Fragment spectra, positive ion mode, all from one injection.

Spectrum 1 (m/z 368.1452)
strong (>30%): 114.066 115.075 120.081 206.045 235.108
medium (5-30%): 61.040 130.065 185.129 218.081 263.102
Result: C16H22N3O7+; most likely C16H21N3O7 as [M+H]+. No structure assigned. RT = 0.7 min.
Fragment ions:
  114.066 C4H8N3O+
  115.075 C6H11O2+
  120.081 C8H10N+
  130.065 C9H8N+
  185.129 C9H17N2O2+ (C7H5NO5 lost)
  206.045 C10H8NO4+ (C6H14N2O3 lost)
  218.081 C12H12NO3+ (C4H10N2O4 lost)
  235.108 C12H15N2O3+ (C4H7NO4 lost)
  263.102 C13H15N2O4+ (C3H7NO3 lost)
Candidates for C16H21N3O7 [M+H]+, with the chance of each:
  Asp-Phe-Ser, NC(CC(=O)O)C(=O)NC(Cc1ccccc1)C(=O)NC(CO)C(=O)O: 0.49
  Phe-Asp-Ser, NC(Cc1ccccc1)C(=O)NC(CC(=O)O)C(=O)NC(CO)C(=O)O: 0.04
  none of these: 0.47

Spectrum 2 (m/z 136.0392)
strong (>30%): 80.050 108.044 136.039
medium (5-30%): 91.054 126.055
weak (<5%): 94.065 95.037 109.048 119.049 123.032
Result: Ion formula C7H6NO2+; adduct and structure open. Likely class: Benzene and substituted derivatives. RT = 0.7 min.
Fragment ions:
  80.050 C5H6N+ (C2O2 lost)
  108.044 C6H6NO+ (CO lost)
  136.039 precursor

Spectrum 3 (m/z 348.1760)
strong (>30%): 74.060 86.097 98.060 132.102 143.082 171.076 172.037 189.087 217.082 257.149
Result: C14H26N3O7+; most likely C14H25N3O7 as [M+H]+. No structure assigned. RT = 0.7 min.
Fragment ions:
  74.060 C3H8NO+
  86.097 C5H12N+
  98.060 C5H8NO+
  132.102 C6H14NO2+
  143.082 C6H11N2O2+
  171.076 C7H11N2O3+ (C7H15NO4 lost)
  172.037 C7H8O5+•
  189.087 C7H13N2O4+ (C7H13NO3 lost)
  217.082 C8H13N2O5+ (C6H13NO2 lost)
  257.149 C12H21N2O4+ (C2H5NO3 lost)

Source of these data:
Organism: Homo sapiens
Instrument: Q Exactive
Method: C18 RP-UHPLC, positive mode, Q Exactive
Material: urine
Title: IIN - Seed Urine Data
